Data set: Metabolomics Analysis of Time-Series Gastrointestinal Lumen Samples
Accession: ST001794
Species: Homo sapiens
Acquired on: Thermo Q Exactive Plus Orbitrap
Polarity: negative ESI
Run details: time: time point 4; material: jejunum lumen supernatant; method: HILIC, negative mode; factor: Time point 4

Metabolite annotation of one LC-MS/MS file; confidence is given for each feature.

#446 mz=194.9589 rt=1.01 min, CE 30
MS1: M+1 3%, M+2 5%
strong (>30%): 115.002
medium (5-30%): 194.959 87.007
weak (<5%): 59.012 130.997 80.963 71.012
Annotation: Best ion formula, uncertain: C4H3O7S-.
Assigned peaks: 59.012 C2H3O2-; 87.007 C3H3O3-; 115.002 C4H3O4- (SO3 lost); 194.959 C4H3O7S- (precursor)

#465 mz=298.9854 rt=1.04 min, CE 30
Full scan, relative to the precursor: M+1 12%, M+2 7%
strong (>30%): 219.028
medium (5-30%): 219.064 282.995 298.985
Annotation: Ion C11H7O8S-, likely [M-H]- of C11H8O8S; structure open.
Assigned peaks: 219.028 C11H7O5- (SO3 lost); 298.985 C11H7O8S- (precursor)

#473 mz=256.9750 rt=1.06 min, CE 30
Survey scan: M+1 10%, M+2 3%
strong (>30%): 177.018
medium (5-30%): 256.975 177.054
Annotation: The ion is C9H5O7S-.
Assigned peaks: 177.018 C9H5O4- (SO3 lost); 256.975 C9H5O7S- (precursor)
Ranked candidates for C9H6O7S [M-H]-: (7-hydroxy-2-oxochromen-6-yl) hydrogen sulfate, O=c1ccc2cc(OS(=O)(=O)O)c(O)cc2o1: 0.13; other: 0.87

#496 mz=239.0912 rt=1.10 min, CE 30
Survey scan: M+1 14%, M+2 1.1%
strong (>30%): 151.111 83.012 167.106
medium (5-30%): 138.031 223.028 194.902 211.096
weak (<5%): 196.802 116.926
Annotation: Ion C12H15O5-, likely [M-H]- of C12H16O5; structure open.
Assigned peaks: 83.012 C4H3O2-; 151.111 C10H15O- (C2O4 lost); 167.106 C10H15O2- (C2O3 lost); 211.096 C11H15O4- (CO lost)

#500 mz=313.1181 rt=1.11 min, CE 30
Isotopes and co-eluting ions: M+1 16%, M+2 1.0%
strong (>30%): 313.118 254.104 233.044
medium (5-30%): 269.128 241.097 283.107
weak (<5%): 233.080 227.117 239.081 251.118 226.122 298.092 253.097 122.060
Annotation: The ion is C17H17N2O4-.
Assigned peaks: 226.122 C15H16NO- (C2HNO3 lost); 227.117 C14H15N2O- (C3H2O3 lost); 233.080 C13H13O4- (C4H4N2 lost); 239.081 C14H11N2O2- (C3H6O2 lost); 241.097 C14H13N2O2- (C3H4O2 lost); 251.118 C16H15N2O- (CH2O3 lost); 253.097 C15H13N2O2- (C2H4O2 lost); 269.128 C16H17N2O2- (CO2 lost); 283.107 C16H15N2O3- (CH2O lost); 313.118 C17H17N2O4- (precursor)
Ranked candidates for C17H18N2O4 [M-H]-: COc1ccc2[nH]c3c(c2c1)CCN1C(=O)CC(C(=O)O)C31C (in silico): 0.07; C=CC1=C(C)C(=Cc2[nH]c(C=O)c(CCC(=O)O)c2C)NC1=O: 0.05; CCC1=C(C)C(=O)n2c1cc1c(C)c(CC(=O)O)c(C)n1c2=O: 0.03; other: 0.85

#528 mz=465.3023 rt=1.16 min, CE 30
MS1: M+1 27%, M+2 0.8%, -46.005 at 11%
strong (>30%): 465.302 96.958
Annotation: The ion is C27H45O4S-. Class: Steroids and steroid derivatives.
Assigned peaks: 96.958 HO4S-; 465.302 C27H45O4S- (precursor)

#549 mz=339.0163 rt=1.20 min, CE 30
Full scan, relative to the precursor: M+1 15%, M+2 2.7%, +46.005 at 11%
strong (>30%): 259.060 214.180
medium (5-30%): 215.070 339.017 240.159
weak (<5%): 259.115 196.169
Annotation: Ion C14H11O8S-, likely [M-H]- of C14H12O8S; structure open.
Assigned peaks: 215.070 C13H11O3-; 259.060 C14H11O5- (SO3 lost); 339.017 C14H11O8S- (precursor)
Ranked candidates for C14H12O8S [M-H]-: CC1Cc2cc3cc(OS(=O)(=O)O)cc(O)c3c(O)c2C(=O)O1 (in silico): 0.09; CC(=O)c1c(C)cc2cc(C(=O)O)cc(OS(=O)(=O)O)c2c1O (in silico): 0.04; CC1Cc2cc3cc(O)cc(OS(=O)(=O)O)c3c(O)c2C(=O)O1 (in silico): 0.04; other: 0.83

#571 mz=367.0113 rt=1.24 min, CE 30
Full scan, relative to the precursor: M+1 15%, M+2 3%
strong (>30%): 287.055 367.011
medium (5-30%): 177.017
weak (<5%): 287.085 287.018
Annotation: Ion C15H11O9S-, likely [M-H]- of C15H12O9S; structure open.
Assigned peaks: 177.017 C9H5O4-; 287.055 C15H11O6- (SO3 lost); 367.011 C15H11O9S- (precursor)

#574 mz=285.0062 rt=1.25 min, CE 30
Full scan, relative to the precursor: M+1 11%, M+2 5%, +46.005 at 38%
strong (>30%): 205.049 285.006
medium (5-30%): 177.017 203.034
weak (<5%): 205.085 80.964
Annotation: Ion C11H9O7S-, likely [M-H]- of C11H10O7S; structure open.
Assigned peaks: 177.017 C9H5O4-; 203.034 C11H7O4- (H2O3S lost); 205.049 C11H9O4- (SO3 lost); 285.006 C11H9O7S- (precursor)

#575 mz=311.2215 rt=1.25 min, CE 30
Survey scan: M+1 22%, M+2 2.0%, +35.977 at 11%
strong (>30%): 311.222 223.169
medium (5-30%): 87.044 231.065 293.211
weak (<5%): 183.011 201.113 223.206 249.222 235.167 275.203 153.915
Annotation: The ion is C18H31O4-. Class: Fatty Acyls.
Assigned peaks: 87.044 C4H7O2-; 223.169 C14H23O2- (C4H8O2 lost); 223.206 C15H27O- (C3H4O3 lost); 235.167 C15H23O2- (C3H8O2 lost); 249.222 C17H29O- (CH2O3 lost); 293.211 C18H29O3- (H2O lost); 311.222 C18H31O4- (precursor)

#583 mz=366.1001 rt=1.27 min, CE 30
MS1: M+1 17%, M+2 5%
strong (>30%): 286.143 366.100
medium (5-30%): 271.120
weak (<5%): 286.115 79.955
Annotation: Ion C17H20NO6S-, likely [M-H]- of C17H21NO6S; structure open.
Assigned peaks: 286.143 C17H20NO3- (SO3 lost); 366.100 C17H20NO6S- (precursor)

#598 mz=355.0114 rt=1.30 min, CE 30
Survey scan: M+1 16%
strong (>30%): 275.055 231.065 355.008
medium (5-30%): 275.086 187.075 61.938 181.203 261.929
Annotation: Ion C14H11O9S-, likely [M-H]- of C14H12O9S; structure open.
Assigned peaks: 187.075 C12H11O2-; 231.065 C13H11O4-; 275.055 C14H11O6- (SO3 lost); 355.008 C14H11O9S- (precursor)
